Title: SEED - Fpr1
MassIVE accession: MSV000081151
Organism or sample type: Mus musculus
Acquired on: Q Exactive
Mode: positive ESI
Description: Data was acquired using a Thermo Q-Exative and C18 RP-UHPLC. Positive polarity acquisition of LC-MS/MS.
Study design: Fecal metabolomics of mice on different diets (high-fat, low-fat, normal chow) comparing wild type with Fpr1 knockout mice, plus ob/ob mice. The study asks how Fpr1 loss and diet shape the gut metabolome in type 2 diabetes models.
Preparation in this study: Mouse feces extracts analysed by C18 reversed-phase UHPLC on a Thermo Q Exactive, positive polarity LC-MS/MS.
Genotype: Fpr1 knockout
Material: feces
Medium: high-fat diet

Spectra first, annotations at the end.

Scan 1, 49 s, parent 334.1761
strong	86.0965 [C5H12N+], 175.0869 [C10H11N2O+], 221.0921 [C11H13N2O3+]
weak	55.0373, 130.0657 [C9H8N+], 139.1176, 158.0607 [C10H8NO+], 203.0816 [C11H11N2O2+]
Scan 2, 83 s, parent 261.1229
strong	70.0654 [C4H8N+], 136.0759 [C8H10NO+], 237.9071, 261.1230 [precursor]
medium	57.0704 [C4H9+], 84.9600, 98.0601 [C5H8NO+], 107.0492 [C7H7O+], 155.0807 [C7H11N2O2+], 255.9184
weak	55.9561, 90.9767
Scan 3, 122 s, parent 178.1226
strong	178.1226 [precursor]
medium	58.0656 [C3H8N+], 91.0542 [C7H7+ loss of C4H9NO], 119.0492 [C8H7O+ loss of C3H9N], 128.9508, 131.9741
weak	55.9348, 88.0215, 88.9683, 113.9636, 115.9792, 135.9452, 146.9616, 149.9847, 155.9746, 159.9692, 172.9524
Scan 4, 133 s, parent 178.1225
strong	178.1226 [precursor]
medium	58.0656 [C3H8N+], 91.0542 [C7H7+ loss of C4H9NO], 119.0491 [C8H7O+ loss of C3H9N], 128.9509, 131.9742
weak	55.9348, 88.0215, 88.9685, 113.9635, 115.9792, 118.0864, 135.9450, 146.9613, 149.9848, 155.9751, 159.9693
Scan 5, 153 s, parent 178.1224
strong	178.1227 [precursor]
medium	58.0656 [C3H8N+], 91.0542 [C7H7+ loss of C4H9NO], 119.0491 [C8H7O+ loss of C3H9N], 128.9507, 131.9742, 155.9747
weak	88.0216, 88.9686, 113.9635, 115.9794, 135.9454, 146.9612, 149.9845
Scan 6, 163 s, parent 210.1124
strong	124.0755 [C7H10NO+ loss of C4H6O2]
medium	84.9598, 116.9662, 144.9614, 164.1071 [C10H14NO+ loss of CH2O2], 186.9651, 192.1021 [C11H14NO2+ loss of H2O], 210.1122 [precursor]
weak	67.0545 [C5H7+], 80.9482, 86.0964 [C5H12N+], 95.0855 [C7H11+], 102.9702, 123.0809 [C8H11O+ loss of C3H5NO2], 149.0601 [C9H9O2+ loss of C2H7NO], 165.0911 [C10H13O2+ loss of CH3NO], 167.9776, 177.8363, 185.9860
Scan 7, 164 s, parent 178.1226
strong	119.0492 [C8H7O+ loss of C3H9N], 178.1226 [precursor]
medium	58.0656 [C3H8N+], 91.0541 [C7H7+ loss of C4H9NO], 128.9510, 131.9745
weak	55.9348, 88.0215, 146.9612, 149.9848, 155.9745
Scan 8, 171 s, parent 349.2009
strong	267.1736 [C19H23O+ loss of CH6O4], 313.1791 [C20H25O3+ loss of 2 H2O], 331.1903 [C20H27O4+ loss of H2O]
medium	93.0697 [C7H9+], 105.0699 [C8H9+], 107.0858 [C8H11+], 119.0856 [C9H11+], 145.1013 [C11H13+], 147.1167 [C11H15+], 157.1012 [C12H13+], 173.0967 [C12H13O+], 225.1632 [C17H21+], 239.1795 [C18H23+], 249.1637 [C19H21+], 271.1696 [C18H23O2+ loss of C2H6O3], 285.1845 [C19H25O2+ loss of CH2O2 + H2O], 295.1679, 303.1943, 332.1940
weak	131.0856 [C10H11+], 133.1012 [C10H13+], 314.1838
Scan 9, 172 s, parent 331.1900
strong	313.1791 [C20H25O3+ loss of H2O], 331.1906 [precursor]
medium	81.0700 [C6H9+], 93.0697 [C7H9+], 105.0700 [C8H9+], 149.0600 [C9H9O2+], 225.1638 [C17H21+], 249.1630 [C19H21+ loss of CH6O4], 267.1744 [C19H23O+ loss of CH2O2 + H2O], 285.1845 [C19H25O2+ loss of CH2O2], 295.1703
weak	131.0853 [C10H11+], 133.1007 [C10H13+], 143.0855 [C11H11+], 145.1009 [C11H13+], 147.1167 [C11H15+], 159.0805 [C11H11O+], 159.1163 [C12H15+], 173.0962 [C12H13O+], 257.1171 [C16H17O3+ loss of C4H10O], 271.1698 [C18H23O2+ loss of C2H4O2], 308.9004
Scan 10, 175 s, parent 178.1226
strong	178.1226 [precursor]
medium	58.0656 [C3H8N+], 91.0541 [C7H7+ loss of C4H9NO], 119.0492 [C8H7O+ loss of C3H9N], 131.9741
weak	88.0215, 128.9508, 146.9614, 149.9849, 155.9744
Scan 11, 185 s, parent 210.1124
strong	124.0757 [C7H10NO+ loss of C4H6O2]
medium	84.9597, 164.1070 [C10H14NO+ loss of CH2O2], 192.1022 [C11H14NO2+ loss of H2O], 210.1127 [precursor]
weak	116.9662, 123.0802 [C8H11O+ loss of C3H5NO2], 144.9610, 165.0909 [C10H13O2+ loss of CH3NO], 186.9647
Scan 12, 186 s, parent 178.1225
strong	119.0491 [C8H7O+ loss of C3H9N], 178.1226 [precursor]
medium	58.0656 [C3H8N+], 91.0542 [C7H7+ loss of C4H9NO], 128.9506
weak	55.9348, 88.0216, 131.9743, 146.9613, 155.9750
Scan 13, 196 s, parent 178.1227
strong	178.1228 [precursor]
medium	58.0656 [C3H8N+], 91.0543 [C7H7+ loss of C4H9NO], 119.0492 [C8H7O+ loss of C3H9N]
weak	88.0216, 128.9509, 131.9743, 146.9615, 155.9748
Scan 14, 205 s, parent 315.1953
strong	149.0597 [C9H9O2+], 297.2203
medium	105.0337 [C7H5O+], 107.0855 [C8H11+], 173.1292, 232.9281, 250.9379
weak	81.0703 [C6H9+], 105.0702 [C8H9+], 130.0860, 131.0858 [C10H11+], 169.1004 [C13H13+], 171.1167 [C13H15+], 185.1333 [C14H17+], 197.1331 [C15H17+], 219.1748 [C15H23O+ loss of C5H4O2], 269.1900 [C19H25O+ loss of CH2O2], 297.1875, 298.2244, 315.1953 [precursor]
Scan 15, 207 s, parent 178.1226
strong	178.1227 [precursor]
medium	58.0656 [C3H8N+], 91.0543 [C7H7+ loss of C4H9NO], 119.0492 [C8H7O+ loss of C3H9N]
weak	88.0217, 128.9506, 131.9741, 146.9616, 155.9748
Scan 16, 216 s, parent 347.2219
strong	147.1171 [C11H15+], 253.1952 [C19H25+ loss of C2H6O4], 254.2027 [C19H26+•], 329.2113 [C21H29O3+ loss of H2O]
medium	105.0699 [C8H9+], 107.0855 [C8H11+], 121.1012 [C9H13+], 133.1013 [C10H13+], 135.1165 [C10H15+], 145.1014 [C11H13+], 157.1013 [C12H13+], 159.1171 [C12H15+], 161.1330 [C12H17+], 163.1117 [C11H15O+], 202.0168, 233.1172 [C14H17O3+], 255.2089, 265.1950 [C20H25+ loss of CH6O4], 271.2059 [C19H27O+ loss of C2H4O3], 283.2060 [C20H27O+ loss of CH2O2 + H2O], 311.1996 [C21H27O2+ loss of 2 H2O], 347.2196 [precursor]
Scan 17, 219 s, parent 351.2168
strong	315.1954 [C20H27O3+ loss of 2 H2O]
medium	81.0701 [C6H9+], 213.1638 [C16H21+], 215.1796 [C16H23+], 233.1174 [C14H17O3+], 251.1795 [C19H23+], 297.1844 [C20H25O2+ loss of 3 H2O], 316.1977
weak	107.0855 [C8H11+], 133.1013 [C10H13+], 157.1013 [C12H13+], 159.1170 [C12H15+], 269.1903 [C19H25O+ loss of CH6O4], 279.1745 [C20H23O+ loss of H8O4]
Scan 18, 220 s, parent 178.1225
strong	119.0493 [C8H7O+ loss of C3H9N], 178.1228 [precursor]
medium	58.0656 [C3H8N+], 91.0543 [C7H7+ loss of C4H9NO]
weak	88.0218, 128.9508, 131.9743, 146.9611, 155.9747
Scan 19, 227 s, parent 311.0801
strong	156.0114 [C6H6NO2S+ (piece *S(=O)(=O)c1ccc(N)cc1)], 156.0769 [C6H10N3O2+ (piece *Nc1cc(OC)nc(OC)n1)], 311.0803 [precursor]
medium	92.0496 [C6H6N+ (piece *c1ccc(N)cc1)], 108.0445 [C6H6NO+], 218.0223 [C6H8N3O4S+ (piece *S(=O)(=O)Nc1cc(OC)nc(OC)n1)], 245.1030 [C12H13N4O2+ loss of H2O2S]
weak	173.0579, 288.9298
Scan 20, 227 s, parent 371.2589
strong	353.2472 [C24H33O2+ loss of H2O], 371.2591 [precursor]
medium	81.0702 [C6H9+], 159.1167 [C12H15+], 197.1321 [C15H17+], 335.2377 [C24H31O+ loss of 2 H2O]
weak	107.0851 [C8H11+], 126.0914, 145.1014 [C11H13+], 163.0492, 185.1322 [C14H17+], 211.1486 [C16H19+]

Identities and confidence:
1 (334.1761): C17H24N3O4+; most likely C17H23N3O4 as [M+H]+. No structure assigned. Class: Carboxylic acids and derivatives. Confidence 0.97.
Structure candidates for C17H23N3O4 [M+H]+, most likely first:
  CC(C)CC(N)C(=O)NC(CC1C(=O)Nc2ccccc21)C(=O)O (in silico): 11%
  none of these: 89%
2 (261.1229): cyclo(tyrosyl-prolyl), O=C1NC(Cc2ccc(O)cc2)C(=O)N2CCCC12 or a close isomer (C14H16N2O3, [M+H]+). Class: Carboxylic acids and derivatives. Confidence 0.96.
Structure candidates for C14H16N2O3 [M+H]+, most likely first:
  cyclo(tyrosyl-prolyl), O=C1NC(Cc2ccc(O)cc2)C(=O)N2CCCC12: 96%
  none of these: 4%
3 (178.1226): Ion formula C11H16NO+; adduct and structure open. Confidence 1.00.
Structure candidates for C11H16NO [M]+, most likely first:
  (2-formylphenyl)methyl-trimethylazanium, C[N+](C)(C)Cc1ccccc1C=O: 28%
  trimethyl(phenacyl)azanium, C[N+](C)(C)CC(=O)c1ccccc1: 17%
  (3-formylphenyl)methyl-trimethylazanium, C[N+](C)(C)Cc1cccc(C=O)c1: 11%
  (4-formylphenyl)methyl-trimethylazanium, C[N+](C)(C)Cc1ccc(C=O)cc1: 7%
  none of these: 37%
4 (178.1225): Ion formula C11H16NO+; adduct and structure open. Confidence 0.99.
Structure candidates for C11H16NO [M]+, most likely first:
  (2-formylphenyl)methyl-trimethylazanium, C[N+](C)(C)Cc1ccccc1C=O: 30%
  (3-formylphenyl)methyl-trimethylazanium, C[N+](C)(C)Cc1cccc(C=O)c1: 27%
  trimethyl(phenacyl)azanium, C[N+](C)(C)CC(=O)c1ccccc1: 10%
  (4-formylphenyl)methyl-trimethylazanium, C[N+](C)(C)Cc1ccc(C=O)cc1: 8%
  none of these: 25%
5 (178.1224): Ion formula C11H16NO+; adduct and structure open. Confidence 0.99.
Structure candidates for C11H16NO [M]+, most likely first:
  (2-formylphenyl)methyl-trimethylazanium, C[N+](C)(C)Cc1ccccc1C=O: 30%
  (3-formylphenyl)methyl-trimethylazanium, C[N+](C)(C)Cc1cccc(C=O)c1: 27%
  trimethyl(phenacyl)azanium, C[N+](C)(C)CC(=O)c1ccccc1: 10%
  (4-formylphenyl)methyl-trimethylazanium, C[N+](C)(C)Cc1ccc(C=O)cc1: 8%
  none of these: 25%
6 (210.1124): Ion formula C11H16NO3+; adduct and structure open.
7 (178.1226): Ion formula C11H16NO+; adduct and structure open. Confidence 0.99.
Structure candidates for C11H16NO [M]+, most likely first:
  (2-formylphenyl)methyl-trimethylazanium, C[N+](C)(C)Cc1ccccc1C=O: 30%
  (3-formylphenyl)methyl-trimethylazanium, C[N+](C)(C)Cc1cccc(C=O)c1: 27%
  trimethyl(phenacyl)azanium, C[N+](C)(C)CC(=O)c1ccccc1: 10%
  (4-formylphenyl)methyl-trimethylazanium, C[N+](C)(C)Cc1ccc(C=O)cc1: 8%
  none of these: 25%
8 (349.2009): C20H29O5+; most likely C20H28O5 as [M+H]+. No structure assigned.
9 (331.1900): Ion formula C20H27O4+; adduct and structure open.
10 (178.1226): Ion formula C11H16NO+; adduct and structure open. Confidence 0.99.
Structure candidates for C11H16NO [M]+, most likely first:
  (2-formylphenyl)methyl-trimethylazanium, C[N+](C)(C)Cc1ccccc1C=O: 30%
  (3-formylphenyl)methyl-trimethylazanium, C[N+](C)(C)Cc1cccc(C=O)c1: 27%
  trimethyl(phenacyl)azanium, C[N+](C)(C)CC(=O)c1ccccc1: 10%
  (4-formylphenyl)methyl-trimethylazanium, C[N+](C)(C)Cc1ccc(C=O)cc1: 8%
  none of these: 25%
11 (210.1124): Ion formula C11H16NO3+; adduct and structure open.
12 (178.1225): Ion formula C11H16NO+; adduct and structure open.
Structure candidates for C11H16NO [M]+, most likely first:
  (2-formylphenyl)methyl-trimethylazanium, C[N+](C)(C)Cc1ccccc1C=O: 28%
  trimethyl(phenacyl)azanium, C[N+](C)(C)CC(=O)c1ccccc1: 17%
  (3-formylphenyl)methyl-trimethylazanium, C[N+](C)(C)Cc1cccc(C=O)c1: 11%
  (4-formylphenyl)methyl-trimethylazanium, C[N+](C)(C)Cc1ccc(C=O)cc1: 7%
  none of these: 37%
13 (178.1227): Ion formula C11H16NO+; adduct and structure open. Confidence 1.00.
Structure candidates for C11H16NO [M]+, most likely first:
  (2-formylphenyl)methyl-trimethylazanium, C[N+](C)(C)Cc1ccccc1C=O: 28%
  trimethyl(phenacyl)azanium, C[N+](C)(C)CC(=O)c1ccccc1: 17%
  (3-formylphenyl)methyl-trimethylazanium, C[N+](C)(C)Cc1cccc(C=O)c1: 11%
  (4-formylphenyl)methyl-trimethylazanium, C[N+](C)(C)Cc1ccc(C=O)cc1: 7%
  none of these: 37%
14 (315.1953): C20H27O3+; most likely C20H26O3 as [M+H]+. No structure assigned.
Structure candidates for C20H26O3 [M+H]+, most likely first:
  Estradiol acetate, CC(=O)Oc1ccc2c(c1)CCC1C2CCC2(C)C(O)CCC12: 47%
  COc1cc2c(ccc1=O)C1CCC3(C)C(O)CCC3C1CC2: 5%
  CC(=O)Oc1cccc2c1C1CCC3(C)C(O)CCC3C1CC2: 3%
  none of these: 45%
15 (178.1226): Ion formula C11H16NO+; adduct and structure open. Confidence 1.00.
Structure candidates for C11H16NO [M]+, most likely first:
  (2-formylphenyl)methyl-trimethylazanium, C[N+](C)(C)Cc1ccccc1C=O: 28%
  trimethyl(phenacyl)azanium, C[N+](C)(C)CC(=O)c1ccccc1: 17%
  (3-formylphenyl)methyl-trimethylazanium, C[N+](C)(C)Cc1cccc(C=O)c1: 11%
  (4-formylphenyl)methyl-trimethylazanium, C[N+](C)(C)Cc1ccc(C=O)cc1: 7%
  none of these: 37%
16 (347.2219): Ion formula C21H31O4+; adduct and structure open.
17 (351.2168): Ion formula C20H31O5+; adduct and structure open.
18 (178.1225): Ion formula C11H16NO+; adduct and structure open.
Structure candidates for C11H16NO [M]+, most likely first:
  (2-formylphenyl)methyl-trimethylazanium, C[N+](C)(C)Cc1ccccc1C=O: 28%
  trimethyl(phenacyl)azanium, C[N+](C)(C)CC(=O)c1ccccc1: 17%
  (3-formylphenyl)methyl-trimethylazanium, C[N+](C)(C)Cc1cccc(C=O)c1: 11%
  (4-formylphenyl)methyl-trimethylazanium, C[N+](C)(C)Cc1ccc(C=O)cc1: 7%
  none of these: 37%
19 (311.0801): [M+H]+, C12H14N4O4S, COc1cc(NS(=O)(=O)c2ccc(N)cc2)nc(OC)n1, Sulfadimethoxine [level 2]
20 (371.2589): Level 3: related to the [M+H-H2O]+ ion of 12-Ketolithocholic acid, CC(CCC(=O)O)C1CCC2C3CCC4CC(O)CCC4(C)C3CC(=O)C12C, with -H2 (-2.0157 Da). (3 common, 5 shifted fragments) That gives C24H35O3+. The scaffold is a hypothesis.
